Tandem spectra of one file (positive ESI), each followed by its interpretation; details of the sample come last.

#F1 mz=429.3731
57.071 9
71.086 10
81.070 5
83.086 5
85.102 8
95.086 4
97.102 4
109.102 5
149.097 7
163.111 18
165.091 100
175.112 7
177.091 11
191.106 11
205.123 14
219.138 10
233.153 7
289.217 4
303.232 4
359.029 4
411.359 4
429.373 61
Composition C29H49O2+; not identified further. Class: Prenol lipids. Confidence 0.98. Eluted at 0.8 min.

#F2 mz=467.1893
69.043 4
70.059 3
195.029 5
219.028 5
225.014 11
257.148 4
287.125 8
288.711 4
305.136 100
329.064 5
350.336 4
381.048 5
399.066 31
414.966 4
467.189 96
Ion C21H32NaO10+, likely [M+Na]+ of C21H32O10; structure open. Confidence 0.95. Eluted at 3.3 min.

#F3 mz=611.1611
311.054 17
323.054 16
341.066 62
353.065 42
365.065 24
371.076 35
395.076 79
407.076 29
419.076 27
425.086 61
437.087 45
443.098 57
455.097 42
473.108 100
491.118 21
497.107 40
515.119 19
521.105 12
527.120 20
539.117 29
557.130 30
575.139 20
Composition C27H31O16+; not identified further. Confidence 1.00. Eluted at 3.6 min.

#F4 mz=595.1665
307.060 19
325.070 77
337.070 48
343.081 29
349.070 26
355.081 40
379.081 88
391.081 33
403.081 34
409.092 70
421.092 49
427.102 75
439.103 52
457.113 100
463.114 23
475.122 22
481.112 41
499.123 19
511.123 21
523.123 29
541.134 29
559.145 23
Level 2: Vicenin 2 | C27H30O15 | [M+H]+ | O=c1cc(-c2ccc(O)cc2)oc2c(C3OC(CO)C(O)C(O)C3O)c(O)c(C3OC(CO)C(O)C(O)C3O)c(O)c12. Belongs to Phenylpropanoids and polyketides > Flavonoids. Eluted at 3.8 min.

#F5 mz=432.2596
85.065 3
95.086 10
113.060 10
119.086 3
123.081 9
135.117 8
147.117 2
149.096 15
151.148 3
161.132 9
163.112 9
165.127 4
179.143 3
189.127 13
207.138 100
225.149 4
Ion C21H38NO8+, likely [M+NH4]+ of C21H34O8; structure open. Confidence 0.95. Eluted at 3.9 min.

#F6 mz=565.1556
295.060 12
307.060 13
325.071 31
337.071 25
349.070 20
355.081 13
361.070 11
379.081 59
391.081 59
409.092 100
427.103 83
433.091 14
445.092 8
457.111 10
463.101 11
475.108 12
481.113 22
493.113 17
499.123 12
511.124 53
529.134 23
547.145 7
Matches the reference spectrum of Isoschaftoside. Formula C26H28O14, ion [M+H]+, structure O=c1cc(-c2ccc(O)cc2)oc2c(C3OC(CO)C(O)C(O)C3O)c(O)c(C3OCC(O)C(O)C3O)c(O)c12. Could also be Schaftoside (O=c1cc(-c2ccc(O)cc2)oc2c(C3OCC(O)C(O)C3O)c(O)c(C3OC(CO)C(O)C(O)C3O)c(O)c12). Compound class: Phenylpropanoids and polyketides / Flavonoids. Eluted at 4.0 min.

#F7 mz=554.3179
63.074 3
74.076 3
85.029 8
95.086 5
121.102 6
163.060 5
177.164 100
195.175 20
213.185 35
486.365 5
Ion C25H48NO12+, likely [M+NH4]+ of C25H44O12; structure open. Confidence 0.98. Eluted at 4.0 min.

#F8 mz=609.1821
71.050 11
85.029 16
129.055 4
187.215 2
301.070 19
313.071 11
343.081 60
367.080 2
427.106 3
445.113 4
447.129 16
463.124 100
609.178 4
Ion C28H33O15+, likely [M+H]+ of C28H32O15; structure open. Confidence 0.94. Eluted at 4.1 min.

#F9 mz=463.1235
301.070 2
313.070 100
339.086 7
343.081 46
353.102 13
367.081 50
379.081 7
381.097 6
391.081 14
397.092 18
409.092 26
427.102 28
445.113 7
Composition C22H23O11+; not identified further. Confidence 1.00. Eluted at 4.2 min.

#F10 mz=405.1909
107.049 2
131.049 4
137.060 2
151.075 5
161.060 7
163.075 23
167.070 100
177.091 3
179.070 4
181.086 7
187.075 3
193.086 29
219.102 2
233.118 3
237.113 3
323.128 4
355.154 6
Composition C22H29O7+; not identified further. Confidence 1.00. Eluted at 4.3 min.

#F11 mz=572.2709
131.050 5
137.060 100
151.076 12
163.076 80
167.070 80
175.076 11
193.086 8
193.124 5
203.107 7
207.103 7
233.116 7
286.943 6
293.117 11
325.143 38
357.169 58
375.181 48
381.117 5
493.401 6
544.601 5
Ion C27H42NO12+, likely [M+NH4]+ of C27H38O12; structure open. Confidence 0.99. Eluted at 4.4 min.
Ranked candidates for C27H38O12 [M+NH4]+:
  0.11 COc1cc(CC(COC2OC(CO)C(O)C(O)C2O)C(CO)Cc2cc(OC)c(O)c(OC)c2)ccc1O (in silico)
  0.06 COc1cc(CC(CO)C(COC2OC(CO)C(O)C(O)C2O)Cc2cc(OC)c(O)c(OC)c2)ccc1O (in silico)
  0.83 something else

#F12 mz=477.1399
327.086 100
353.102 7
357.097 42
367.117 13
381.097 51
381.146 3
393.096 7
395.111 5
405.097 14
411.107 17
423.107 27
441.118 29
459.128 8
Ion C23H25O11+, likely [M+H]+ of C23H24O11; structure open. Class: Flavonoids. Confidence 1.00. Eluted at 4.6 min.

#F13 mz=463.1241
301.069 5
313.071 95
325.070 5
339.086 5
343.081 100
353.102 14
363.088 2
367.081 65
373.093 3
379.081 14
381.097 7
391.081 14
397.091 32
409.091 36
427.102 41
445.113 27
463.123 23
Composition C22H23O11+; not identified further. Class: Flavonoids. Confidence 1.00. Eluted at 4.6 min.

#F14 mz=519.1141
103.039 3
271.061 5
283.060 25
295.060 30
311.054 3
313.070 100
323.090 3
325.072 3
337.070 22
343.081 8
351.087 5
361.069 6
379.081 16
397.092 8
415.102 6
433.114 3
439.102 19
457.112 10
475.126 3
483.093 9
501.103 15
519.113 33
Composition C24H23O13+; not identified further. Confidence 1.00. Eluted at 4.7 min.

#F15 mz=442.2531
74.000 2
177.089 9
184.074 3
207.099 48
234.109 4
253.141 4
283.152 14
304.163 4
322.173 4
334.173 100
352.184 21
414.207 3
No annotation. Eluted at 4.8 min.

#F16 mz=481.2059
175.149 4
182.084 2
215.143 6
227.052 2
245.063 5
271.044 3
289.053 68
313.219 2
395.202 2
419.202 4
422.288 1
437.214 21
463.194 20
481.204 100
Ion C22H34NaO10+, likely [M+Na]+ of C22H34O10; structure open. Confidence 0.99. Eluted at 5.0 min.
Ranked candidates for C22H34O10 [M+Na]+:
  0.10 CC1=CC(O)CC(C)(C)C1C=CC(C)OC1OC(COC(=O)CC(=O)O)C(O)C(O)C1O (in silico)
  0.04 CC1=C(C=CC(C)O)C(C)(C)CC(OC2OC(COC(=O)CC(=O)O)C(O)C(O)C2O)C1 (in silico)
  0.86 something else

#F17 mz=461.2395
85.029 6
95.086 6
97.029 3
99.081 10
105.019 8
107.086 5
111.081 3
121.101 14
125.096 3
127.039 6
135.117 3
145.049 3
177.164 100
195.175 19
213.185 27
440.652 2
Composition C22H37O10+; not identified further. Confidence 1.00. Eluted at 5.0 min.

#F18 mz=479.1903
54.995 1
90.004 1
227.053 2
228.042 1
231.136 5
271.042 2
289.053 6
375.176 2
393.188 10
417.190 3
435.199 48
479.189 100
Ion C22H32NaO10+, likely [M+Na]+ of C22H32O10; structure open. Confidence 0.97. Eluted at 5.0 min.
Ranked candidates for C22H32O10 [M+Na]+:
  0.16 CC1=CC(=O)CC(C)(C)C1C=CC(C)OC1OC(COC(=O)CC(=O)O)C(O)C(O)C1O (in silico)
  0.84 something else

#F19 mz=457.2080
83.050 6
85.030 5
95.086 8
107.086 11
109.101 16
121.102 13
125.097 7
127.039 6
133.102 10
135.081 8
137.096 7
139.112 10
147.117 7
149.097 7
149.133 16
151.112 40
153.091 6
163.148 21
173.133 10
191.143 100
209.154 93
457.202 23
Ion C22H33O10+, likely [M+H]+ of C22H32O10; structure open. Confidence 0.91. Eluted at 5.1 min.
Ranked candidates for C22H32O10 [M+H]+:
  0.14 CC1=CC(=O)CC(C)(C)C1C=CC(C)OC1OC(COC(=O)CC(=O)O)C(O)C(O)C1O (in silico)
  0.86 something else

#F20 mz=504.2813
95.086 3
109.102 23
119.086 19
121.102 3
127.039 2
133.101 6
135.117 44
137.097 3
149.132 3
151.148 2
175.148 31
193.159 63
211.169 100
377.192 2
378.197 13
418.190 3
Ion C24H42NO10+, likely [M+NH4]+ of C24H38O10; structure open. Class: Fatty Acyls. Confidence 0.98. Eluted at 5.1 min.

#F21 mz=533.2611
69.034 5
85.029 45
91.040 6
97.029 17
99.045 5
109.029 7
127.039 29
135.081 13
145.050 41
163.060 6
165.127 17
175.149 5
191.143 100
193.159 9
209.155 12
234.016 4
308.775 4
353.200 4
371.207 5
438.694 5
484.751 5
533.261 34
Composition C25H41O12+; not identified further. Confidence 0.98. Eluted at 5.3 min.

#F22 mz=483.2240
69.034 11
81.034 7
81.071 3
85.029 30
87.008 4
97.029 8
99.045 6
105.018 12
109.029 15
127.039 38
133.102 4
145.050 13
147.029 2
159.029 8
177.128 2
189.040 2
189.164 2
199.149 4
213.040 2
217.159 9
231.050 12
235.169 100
Composition C24H35O10+; not identified further. Class: Prenol lipids. Confidence 0.99. Eluted at 5.4 min.

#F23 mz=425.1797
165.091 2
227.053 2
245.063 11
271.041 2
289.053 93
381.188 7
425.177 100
Ion C19H30NaO9+, likely [M+Na]+ of C19H30O9; structure open. Confidence 0.99. Eluted at 5.8 min.
Ranked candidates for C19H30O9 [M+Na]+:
  0.30 C=CC(C)(CCC=C(C)C)OC1OC(COC(=O)CC(=O)O)C(O)C(O)C1O
  0.26 CC(C)=CCCC(C)=CCOC1OC(COC(=O)CC(=O)O)C(O)C(O)C1O
  0.44 something else

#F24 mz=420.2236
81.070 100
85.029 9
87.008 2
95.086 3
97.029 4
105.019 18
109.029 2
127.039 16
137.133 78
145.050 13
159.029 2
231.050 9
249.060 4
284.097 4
Ion C19H34NO9+, likely [M+NH4]+ of C19H30O9; structure open. Confidence 0.98. Eluted at 5.8 min.
Ranked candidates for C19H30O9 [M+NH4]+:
  0.44 C=CC(C)(CCC=C(C)C)OC1OC(COC(=O)CC(=O)O)C(O)C(O)C1O
  0.33 CC(C)=CCCC(C)=CCOC1OC(COC(=O)CC(=O)O)C(O)C(O)C1O
  0.23 something else

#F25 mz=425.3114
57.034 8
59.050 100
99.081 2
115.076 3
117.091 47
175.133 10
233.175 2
Level 2: PPG (7) | C21H44O8 | [M+H]+ | CC(O)COC(C)COC(C)COC(C)COC(C)COC(C)COC(C)CO. Eluted at 6.2 min.

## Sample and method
Organism: Maranta leuconeura
MS platform: Orbitrap Fusion
Study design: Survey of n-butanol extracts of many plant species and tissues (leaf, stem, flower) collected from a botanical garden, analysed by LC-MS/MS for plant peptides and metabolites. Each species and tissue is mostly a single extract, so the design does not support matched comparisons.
Setting: botanical garden, adult live plants
Material: leaf
Data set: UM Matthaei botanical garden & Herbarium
Keywords: Plant peptides
